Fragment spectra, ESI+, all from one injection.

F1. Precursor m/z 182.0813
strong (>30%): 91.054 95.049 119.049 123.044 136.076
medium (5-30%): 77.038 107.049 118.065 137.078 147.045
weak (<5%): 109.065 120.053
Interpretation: Tyrosine, C9H11NO3, [M+H]+, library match (level 2). SMILES NC(Cc1ccc(O)cc1)C(=O)O. RT 0.4 min.
Peak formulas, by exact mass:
  147.045 C9H7O2+ (loss of H2O + NH3)
  136.076 C8H10NO+ tyrosine immonium
  123.044 C7H7O2+ (loss of C2H5NO)
  119.049 C8H7O+ (loss of CH5NO2)
  109.065 C7H9O+ (*Cc1ccc(O)cc1)
  107.049 C7H7O+ hydroxybenzyl
  95.049 C6H7O+ (*c1ccc(O)cc1)
  91.054 C7H7+ benzyl/tropylium
  77.038 C6H5+ phenyl

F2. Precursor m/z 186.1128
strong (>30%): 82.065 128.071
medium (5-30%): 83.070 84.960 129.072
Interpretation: Likely formula C9H15NO3 ([M+H]+, ion C9H16NO3+). RT 0.4 min.
Ranked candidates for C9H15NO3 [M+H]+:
  1-methyl-5-(2-oxopropyl)pyrrolidine-2-carboxylic acid, CC(=O)CC1CCC(C(=O)O)N1C, p=0.10
  6-(2-oxopropyl)piperidine-2-carboxylic acid, CC(=O)CC1CCCC(C(=O)O)N1 (in silico), p=0.05
  2-amino-3-[(1S)-2-(2-oxopropyl)cyclopropyl]propanoic acid, CC(=O)CC1CC1CC(N)C(=O)O, p=0.04
  other, p=0.81
Peak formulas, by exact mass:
  128.071 C6H10NO2+ (loss of C3H6O)
  82.065 C5H8N+ (loss of C4H8O3)

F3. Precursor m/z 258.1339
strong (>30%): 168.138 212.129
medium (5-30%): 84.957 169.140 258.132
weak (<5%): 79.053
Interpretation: Composition C12H20NO5+; not identified further. RT 0.7 min.
Peak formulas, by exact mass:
  258.132 C12H20NO5+ precursor
  212.129 C11H18NO3+ (loss of CH2O2)
  168.138 C10H18NO+ (loss of C2H2O4)
  79.053 C6H7+ (loss of C6H13NO5)

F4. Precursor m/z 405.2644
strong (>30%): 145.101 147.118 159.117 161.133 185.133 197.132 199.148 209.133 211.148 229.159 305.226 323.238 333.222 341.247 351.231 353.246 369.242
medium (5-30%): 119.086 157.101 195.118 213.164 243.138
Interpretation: Level 3: C24H36O5 | [M+H]+ | 3a-7,12-diketo-cholanic-acid or isomer | CC(CCC(=O)O)C1CCC2C3C(=O)CC4CC(O)CCC4(C)C3CC(=O)C12C. RT 4.6 min.
Peak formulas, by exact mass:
  369.242 C24H33O3+ (loss of 2 H2O)
  351.231 C24H31O2+ (loss of 3 H2O)
  341.247 C23H33O2+ (loss of CH2O2 + H2O)
  333.222 C24H29O+ (loss of H8O4)
  323.238 C23H31O+ (loss of CH6O4)
  305.226 C23H29+ (loss of CH8O5)
  243.138 C16H19O2+ (loss of C8H18O3)
  229.159 C16H21O+ (loss of C8H16O4)
  211.148 C16H19+ (loss of C8H18O5)
  209.133 C16H17+ (loss of C8H20O5)
  199.148 C15H19+
  197.132 C15H17+
  195.118 C15H15+
  185.133 C14H17+
  159.117 C12H15+
  157.101 C12H13+
  147.118 C11H15+
  145.101 C11H13+

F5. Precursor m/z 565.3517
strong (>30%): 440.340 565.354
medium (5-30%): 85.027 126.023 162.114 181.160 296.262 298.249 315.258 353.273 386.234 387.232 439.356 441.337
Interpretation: Unknown. RT 5.1 min.

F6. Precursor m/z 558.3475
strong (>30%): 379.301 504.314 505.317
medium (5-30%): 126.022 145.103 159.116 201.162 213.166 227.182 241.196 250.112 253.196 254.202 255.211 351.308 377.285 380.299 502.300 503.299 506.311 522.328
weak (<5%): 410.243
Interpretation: Likely formula C29H51NO7S ([M+H]+, ion C29H52NO7S+). Likely class: Steroids and steroid derivatives. RT 5.2 min.
Ranked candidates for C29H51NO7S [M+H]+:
  CC(CCCC(C)C1CCC2C3C(O)CC4CC(O)CCC4(C)C3CC(O)C12C)C(=O)NCCS(=O)(=O)O, p=0.44
  other, p=0.56
Peak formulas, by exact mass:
  504.314 C29H46NO4S+ (loss of 3 H2O)
  380.299 C23H42NOS+ (loss of C6H10O6)
  379.301 C27H39O+ (loss of C2H13NO6S)
  377.285 C27H37O+ (loss of C2H15NO6S)
  351.308 C23H43S+
  255.211 C19H27+
  253.196 C19H25+
  241.196 C18H25+
  227.182 C14H27S+
  159.116 C12H15+
  126.022 C2H8NO3S+

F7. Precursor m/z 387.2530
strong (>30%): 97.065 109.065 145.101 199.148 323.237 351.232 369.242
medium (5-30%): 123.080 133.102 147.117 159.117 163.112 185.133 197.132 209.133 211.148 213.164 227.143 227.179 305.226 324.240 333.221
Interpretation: Composition C24H35O4+; not identified further. Likely class: Steroids and steroid derivatives. RT 5.4 min.
Peak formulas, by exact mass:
  369.242 C24H33O3+ (loss of H2O)
  351.232 C24H31O2+ (loss of 2 H2O)
  333.221 C24H29O+ (loss of 3 H2O)
  323.237 C23H31O+ (loss of CH2O2 + H2O)
  305.226 C23H29+ (loss of CH6O4)
  227.179 C17H23+ (loss of C7H12O4)
  227.143 C16H19O+ (loss of C8H16O3)
  213.164 C16H21+ (loss of C8H14O4)
  211.148 C16H19+ (loss of C8H16O4)
  209.133 C16H17+ (loss of C8H18O4)
  199.148 C15H19+ (loss of C9H16O4)
  197.132 C15H17+ (loss of C9H18O4)
  185.133 C14H17+
  163.112 C11H15O+
  159.117 C12H15+
  147.117 C11H15+
  145.101 C11H13+
  133.102 C10H13+
  123.080 C8H11O+
  109.065 C7H9O+
  97.065 C6H9O+

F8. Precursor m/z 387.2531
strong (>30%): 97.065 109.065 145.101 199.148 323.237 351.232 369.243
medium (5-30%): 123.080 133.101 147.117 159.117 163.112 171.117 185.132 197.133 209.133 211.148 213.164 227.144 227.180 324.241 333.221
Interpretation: Level 3: related to the [M+H-H2O]+ ion of 12-Ketolithocholic acid, CC(CCC(=O)O)C1CCC2C3CCC4CC(O)CCC4(C)C3CC(=O)C12C, with +O -H2 (+13.9793 Da). That gives C24H35O4+. Treat the relationship as a lead only. RT 5.4 min.
Peak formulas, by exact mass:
  369.243 C24H33O3+ (loss of H2O)
  351.232 C24H31O2+ (loss of 2 H2O)
  333.221 C24H29O+ (loss of 3 H2O)
  323.237 C23H31O+ (loss of CH2O2 + H2O)
  227.180 C17H23+ (loss of C7H12O4)
  213.164 C16H21+ (loss of C8H14O4)
  211.148 C16H19+ (loss of C8H16O4)
  209.133 C16H17+ (loss of C8H18O4)
  199.148 C15H19+ (loss of C9H16O4)
  197.133 C15H17+ (loss of C9H18O4)
  185.132 C14H17+
  171.117 C13H15+
  163.112 C11H15O+
  159.117 C12H15+
  147.117 C11H15+
  145.101 C11H13+
  133.101 C10H13+
  123.080 C8H11O+

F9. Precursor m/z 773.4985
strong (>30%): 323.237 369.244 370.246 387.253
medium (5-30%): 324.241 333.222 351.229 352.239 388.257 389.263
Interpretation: Composition C48H69O8+; not identified further. Likely class: Steroids and steroid derivatives. RT 5.4 min.
Peak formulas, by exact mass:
  387.253 C24H35O4+
  369.244 C24H33O3+
  352.239 C24H32O2+•
  333.222 C24H29O+
  323.237 C23H31O+

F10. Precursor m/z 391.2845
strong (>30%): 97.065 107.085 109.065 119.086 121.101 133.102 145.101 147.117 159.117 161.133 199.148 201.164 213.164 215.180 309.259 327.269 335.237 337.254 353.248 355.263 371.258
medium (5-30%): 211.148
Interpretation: Level 2: 12-Ketolithocholic acid | C24H38O4 | [M+H]+ | CC(CCC(=O)O)C1CCC2C3CCC4CC(O)CCC4(C)C3CC(=O)C12C. RT 5.6 min.
Peak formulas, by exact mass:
  355.263 C24H35O2+ (loss of 2 H2O)
  337.254 C24H33O+ (loss of 3 H2O)
  327.269 C23H35O+ (loss of CH2O2 + H2O)
  309.259 C23H33+ (loss of CH6O4)
  215.180 C16H23+ (loss of C8H16O4)
  213.164 C16H21+ (loss of C8H18O4)
  211.148 C16H19+ (loss of C8H20O4)
  201.164 C15H21+ (loss of C9H18O4)
  199.148 C15H19+ (loss of C9H20O4)
  161.133 C12H17+
  159.117 C12H15+
  147.117 C11H15+
  145.101 C11H13+
  133.102 C10H13+
  121.101 C9H13+
  119.086 C9H11+
  107.085 C8H11+

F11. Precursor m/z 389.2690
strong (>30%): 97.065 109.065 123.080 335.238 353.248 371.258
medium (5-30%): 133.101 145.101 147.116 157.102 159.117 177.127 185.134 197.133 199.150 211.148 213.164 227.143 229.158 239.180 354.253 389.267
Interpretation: Composition C24H37O4+; not identified further. Likely class: Steroids and steroid derivatives. RT 5.6 min.
Peak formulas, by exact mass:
  389.267 C24H37O4+ precursor
  371.258 C24H35O3+ (loss of H2O)
  353.248 C24H33O2+ (loss of 2 H2O)
  335.238 C24H31O+ (loss of 3 H2O)
  239.180 C18H23+ (loss of C6H14O4)
  229.158 C16H21O+ (loss of C8H16O3)
  227.143 C16H19O+ (loss of C8H18O3)
  213.164 C16H21+ (loss of C8H16O4)
  211.148 C16H19+ (loss of C8H18O4)
  197.133 C15H17+ (loss of C9H20O4)
  185.134 C14H17+
  177.127 C12H17O+
  159.117 C12H15+
  147.116 C11H15+
  145.101 C11H13+
  133.101 C10H13+
  123.080 C8H11O+
  109.065 C7H9O+
  97.065 C6H9O+

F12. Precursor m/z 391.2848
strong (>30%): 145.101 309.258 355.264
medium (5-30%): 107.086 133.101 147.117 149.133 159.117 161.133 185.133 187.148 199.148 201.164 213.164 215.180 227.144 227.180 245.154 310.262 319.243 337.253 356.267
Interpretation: [M+H]+ of 12-Ketolithocholic acid (C24H38O4); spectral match. OC1CCC2(C)C(CCC3C2CC(=O)C2(C)C(C(C)CCC(=O)O)CCC32)C1. RT 5.7 min.
Peak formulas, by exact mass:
  355.264 C24H35O2+ (loss of 2 H2O)
  337.253 C24H33O+ (loss of 3 H2O)
  319.243 C24H31+ (loss of H8O4)
  309.258 C23H33+ (loss of CH6O4)
  245.154 C16H21O2+ (loss of C8H18O2)
  227.180 C17H23+ (loss of C7H16O4)
  215.180 C16H23+ (loss of C8H16O4)
  213.164 C16H21+ (loss of C8H18O4)
  201.164 C15H21+ (loss of C9H18O4)
  199.148 C15H19+ (loss of C9H20O4)
  187.148 C14H19+
  185.133 C14H17+
  161.133 C12H17+
  159.117 C12H15+
  149.133 C11H17+
  147.117 C11H15+
  145.101 C11H13+
  133.101 C10H13+
  107.086 C8H11+

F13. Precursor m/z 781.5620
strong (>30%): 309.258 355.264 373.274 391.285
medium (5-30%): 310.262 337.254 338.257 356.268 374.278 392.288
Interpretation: Composition C48H77O8+; not identified further. Likely class: Steroids and steroid derivatives. RT 5.8 min.
Peak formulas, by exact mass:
  391.285 C24H39O4+
  373.274 C24H37O3+
  355.264 C24H35O2+
  337.254 C24H33O+
  309.258 C23H33+

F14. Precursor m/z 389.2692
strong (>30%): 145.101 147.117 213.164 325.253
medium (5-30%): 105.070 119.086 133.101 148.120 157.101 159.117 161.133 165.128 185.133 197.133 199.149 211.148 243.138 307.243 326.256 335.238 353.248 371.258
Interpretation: Composition C24H37O4+; not identified further. Likely class: Steroids and steroid derivatives. RT 5.8 min.
Peak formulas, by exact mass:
  371.258 C24H35O3+ (loss of H2O)
  353.248 C24H33O2+ (loss of 2 H2O)
  335.238 C24H31O+ (loss of 3 H2O)
  325.253 C23H33O+ (loss of CH2O2 + H2O)
  307.243 C23H31+ (loss of CH6O4)
  243.138 C16H19O2+ (loss of C8H18O2)
  213.164 C16H21+ (loss of C8H16O4)
  211.148 C16H19+ (loss of C8H18O4)
  199.149 C15H19+ (loss of C9H18O4)
  197.133 C15H17+ (loss of C9H20O4)
  185.133 C14H17+
  165.128 C11H17O+
  161.133 C12H17+
  159.117 C12H15+
  157.101 C12H13+
  147.117 C11H15+
  145.101 C11H13+
  133.101 C10H13+
  119.086 C9H11+
  105.070 C8H9+

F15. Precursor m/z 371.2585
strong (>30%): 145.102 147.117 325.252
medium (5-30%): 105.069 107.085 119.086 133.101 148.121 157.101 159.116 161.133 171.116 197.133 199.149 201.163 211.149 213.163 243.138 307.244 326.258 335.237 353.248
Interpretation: Composition C24H35O3+; not identified further. Likely class: Steroids and steroid derivatives. RT 5.8 min.
Peak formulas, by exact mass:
  353.248 C24H33O2+ (loss of H2O)
  335.237 C24H31O+ (loss of 2 H2O)
  325.252 C23H33O+ (loss of CH2O2)
  243.138 C16H19O2+ (loss of C8H16O)
  213.163 C16H21+ (loss of C8H14O3)
  211.149 C16H19+ (loss of C8H16O3)
  199.149 C15H19+ (loss of C9H16O3)
  197.133 C15H17+ (loss of C9H18O3)
  171.116 C13H15+
  161.133 C12H17+
  157.101 C12H13+
  147.117 C11H15+
  145.102 C11H13+
  133.101 C10H13+
  119.086 C9H11+
  107.085 C8H11+
  105.069 C8H9+

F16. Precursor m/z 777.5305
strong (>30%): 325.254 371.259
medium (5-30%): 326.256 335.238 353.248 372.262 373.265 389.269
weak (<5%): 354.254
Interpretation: Composition C48H73O8+; not identified further. Likely class: Steroids and steroid derivatives. RT 5.8 min.
Peak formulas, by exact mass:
  389.269 C24H37O4+
  371.259 C24H35O3+
  353.248 C24H33O2+
  335.238 C24H31O+

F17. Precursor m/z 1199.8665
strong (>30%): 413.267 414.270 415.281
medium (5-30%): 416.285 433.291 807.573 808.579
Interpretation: No annotation. RT 6.1 min.

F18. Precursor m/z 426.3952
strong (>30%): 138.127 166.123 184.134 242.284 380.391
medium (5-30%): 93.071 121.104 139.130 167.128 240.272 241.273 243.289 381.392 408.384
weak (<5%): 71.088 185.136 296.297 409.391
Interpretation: Likely formula C26H51NO3 ([M+H]+, ion C26H52NO3+). Likely class: Fatty Acyls. RT 8.7 min.
Ranked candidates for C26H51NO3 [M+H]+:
  CCCCCCCCCCCCCCCCNC(=O)CCCCCCCCC(=O)O (in silico), p=0.18
  other, p=0.82
Peak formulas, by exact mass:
  408.384 C26H50NO2+ (loss of H2O)
  242.284 C16H36N+ (loss of C10H16O3)
  184.134 C10H18NO2+
  166.123 C10H16NO+
  138.127 C9H16N+
  93.071 C7H9+

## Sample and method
Sample origin: Acinonyx jubatus
MS platform: maXis
Treatment: diet transition phase 2
Method: C18 UHPLC, maXis Q-TOF, positive mode
Extract: 50% methanol
Material: feces
Title: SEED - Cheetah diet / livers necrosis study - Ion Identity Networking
Tags: cheetah, liver, diet, food, fecal
